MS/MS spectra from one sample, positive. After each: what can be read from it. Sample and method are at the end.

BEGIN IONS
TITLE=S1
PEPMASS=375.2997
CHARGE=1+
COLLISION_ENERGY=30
57.071 5 C4H9+
58.066 37 C3H8N+
83.086 5 C6H11+
95.086 6 C7H11+
101.060 5 C5H9O2+
109.102 6 C8H13+
123.118 5 C9H15+
140.144 21 C9H18N+
157.133 38 C8H17N2O+
219.174 100 C15H23O+
220.178 8
248.202 6 C16H26NO+
291.208 6 C17H27N2O2+ (C6H12 lost)
375.302 67 C23H39N2O2+ (precursor)
END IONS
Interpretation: The ion is C23H39N2O2+. Eluted at 14.6 min.

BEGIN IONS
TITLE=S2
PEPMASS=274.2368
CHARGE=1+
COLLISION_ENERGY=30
57.071 33 C4H9+
71.086 22 C5H11+
81.071 21 C6H9+
83.086 39 C6H11+
95.086 43 C7H11+
97.102 44 C7H13+
109.101 100 C8H13+
123.117 82 C9H15+
127.111 24
137.133 44 C10H17+
163.148 24 C12H19+
181.158 27
193.195 48 C14H25+ (CH7NO3 lost)
256.209 30
END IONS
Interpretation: C15H32NO3+; most likely C15H28O3 as [M+NH4]+. No structure assigned. Eluted at 14.6 min.

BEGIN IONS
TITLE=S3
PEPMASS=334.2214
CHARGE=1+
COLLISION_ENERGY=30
60.082 67
69.071 27 C5H9+
81.071 32 C6H9+
101.060 33 C5H9O2+
109.101 32 C8H13+
111.044 22 C6H7O2+
113.060 58 C6H9O2+
115.075 27 C6H11O2+
123.080 28 C8H11O+
129.055 28 C6H9O3+
135.116 28
141.055 47 C7H9O3+
153.128 32 C10H17O+
159.066 100 C7H11O4+
END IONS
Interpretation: The ion is C16H32NO6+. Eluted at 14.7 min.

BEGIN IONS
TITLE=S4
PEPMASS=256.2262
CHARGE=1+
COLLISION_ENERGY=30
57.071 27 C4H9+
67.055 32 C5H7+
69.071 72 C5H9+
81.070 66 C6H9+
83.086 76 C6H11+
95.086 95 C7H11+
97.102 90 C7H13+
109.101 100 C8H13+
111.117 38 C8H15+
121.101 45 C9H13+
123.118 52 C9H15+
133.101 29 C10H13+
203.180 49 C15H23+ (2 H2O + NH3 lost)
210.185 27 C13H24NO+ (C2H6O lost)
END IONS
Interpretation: The ion is C15H30NO2+. Eluted at 14.7 min.

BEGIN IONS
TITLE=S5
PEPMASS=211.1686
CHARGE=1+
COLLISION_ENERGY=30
55.055 27 C4H7+
67.055 22 C5H7+
69.071 46 C5H9+
81.071 49 C6H9+
83.086 61 C6H11+
95.086 100 C7H11+
97.102 42 C7H13+
109.101 82 C8H13+
111.081 21 C7H11O+
123.116 33 C9H15+ (C4H8O2 lost)
151.149 35 C11H19+ (C2H4O2 lost)
175.149 45 C13H19+ (2 H2O lost)
193.159 35 C13H21O+ (H2O lost)
211.168 49 C13H23O2+ (precursor)
END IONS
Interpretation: The ion is C13H23O2+. Eluted at 14.7 min.

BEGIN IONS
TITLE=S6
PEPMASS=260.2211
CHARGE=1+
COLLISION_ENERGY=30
57.071 15 C4H9+
69.071 15 C5H9+
81.071 23 C6H9+
83.086 22 C6H11+
94.066 35
95.086 27 C7H11+
97.102 19 C7H13+
109.101 26 C8H13+
111.044 100 C6H7O2+
123.116 14 C9H15+
156.174 29
197.191 13 C13H25O+ (CH5NO2 lost)
214.163 12
243.194 26
END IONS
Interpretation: The ion is C14H30NO3+. Eluted at 14.7 min.

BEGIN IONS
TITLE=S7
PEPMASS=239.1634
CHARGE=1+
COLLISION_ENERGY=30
57.071 56 C4H9+
59.050 22 C3H7O+
73.040 18
81.071 16 C6H9+
89.060 22
95.086 27 C7H11+
105.034 25 C7H5O+
109.101 51 C8H13+
123.118 63 C9H15+
135.117 18 C10H15+
137.096 100 C9H13O+
163.075 31
179.179 13
193.159 17 C13H21O+ (CH2O2 lost)
END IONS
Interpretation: C14H23O3+; most likely C14H22O3 as [M+H]+. No structure assigned. Eluted at 14.8 min.

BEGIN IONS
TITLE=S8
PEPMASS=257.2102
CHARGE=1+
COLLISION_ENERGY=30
57.071 45 C4H9+
69.071 54 C5H9+
71.050 38 C4H7O+
81.071 63 C6H9+
83.086 77 C6H11+
85.065 65 C5H9O+
95.086 100 C7H11+
97.102 82 C7H13+
99.081 40 C6H11O+
109.101 94 C8H13+
123.118 69 C9H15+
189.163 63 C14H21+ (CH8O3 lost)
226.179 62
243.195 63
END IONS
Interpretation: C15H29O3+; most likely C15H28O3 as [M+H]+. No structure assigned. Eluted at 14.8 min.
Ranked candidates for C15H28O3 [M+H]+: methyl 12-oxotetradecanoate, CCC(=O)CCCCCCCCCCC(=O)OC 0.15; something else 0.85

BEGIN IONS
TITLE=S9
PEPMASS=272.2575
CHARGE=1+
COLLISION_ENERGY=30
57.071 4 C4H9+
58.066 4 C3H8N+
69.071 2 C5H9+
71.086 2 C5H11+
81.071 3 C6H9+
83.086 2 C6H11+
95.087 5 C7H11+
104.071 11 C4H10NO2+
109.101 4 C8H13+
121.101 3 C9H13+
161.096 3
177.162 2
254.210 3
272.259 100 C16H34NO2+ (precursor)
END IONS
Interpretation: The ion is C16H34NO2+. Eluted at 14.9 min.
Ranked candidates for C16H33NO2 [M+H]+: 2-(Dodecyldimethylammonio)acetate, CCCCCCCCCCCC[N+](C)(C)CC(=O)[O-] 0.17; something else 0.83

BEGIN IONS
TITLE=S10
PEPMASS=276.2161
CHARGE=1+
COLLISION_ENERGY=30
57.071 37 C4H9+
71.086 24 C5H11+
81.071 20 C6H9+
95.086 32 C7H11+
97.102 17 C7H13+
109.101 18 C8H13+
121.102 17 C9H13+
177.164 54 C13H21+ (CH9NO4 lost)
195.174 47 C13H23O+ (CH7NO3 lost)
221.117 21
235.169 33
257.153 54
258.157 25
259.190 100 C14H27O4+ (NH3 lost)
END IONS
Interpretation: C14H30NO4+; most likely C14H26O4 as [M+NH4]+. No structure assigned. Eluted at 14.9 min.
Ranked candidates for C14H26O4 [M+NH4]+: Tetradecanedioic acid, O=C(O)CCCCCCCCCCCCC(=O)O 0.28; something else 0.72

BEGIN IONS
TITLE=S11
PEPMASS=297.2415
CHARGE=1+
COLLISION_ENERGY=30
69.071 48 C5H9+
73.041 97
81.071 35 C6H9+
83.086 43 C6H11+
95.086 54 C7H11+
109.101 100 C8H13+
121.102 34 C9H13+
123.117 48 C9H15+
135.117 29 C10H15+
137.096 36 C9H13O+
149.133 60 C11H17+
279.232 80 C18H31O2+ (H2O lost)
281.051 50
283.032 38
END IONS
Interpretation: The ion is C18H33O3+. Eluted at 14.9 min.

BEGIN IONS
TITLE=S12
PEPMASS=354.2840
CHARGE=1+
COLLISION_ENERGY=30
57.071 4 C4H9+
59.050 16 C3H7O+
87.045 8 C4H7O2+
101.097 5 C6H13O+
103.076 100 C5H11O2+
119.070 5 C5H11O3+
163.132 4 C8H19O3+
END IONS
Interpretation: C17H40NO6+; most likely C17H36O6 as [M+NH4]+. No structure assigned. Class: Organooxygen compounds. Eluted at 14.9 min.
Ranked candidates for C17H36O6 [M+NH4]+: CCCCOCCOCCOCOCCOCCOCCCC 0.42; something else 0.58

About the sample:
Source: Homo sapiens
Acquired on: Agilent 6545 QTOF
Material: breast cancer cells
Genotype: KDM2B knockdown (shKDM2B)
Strain: MDA-MB-231
Extract: 80% methanol
Sample: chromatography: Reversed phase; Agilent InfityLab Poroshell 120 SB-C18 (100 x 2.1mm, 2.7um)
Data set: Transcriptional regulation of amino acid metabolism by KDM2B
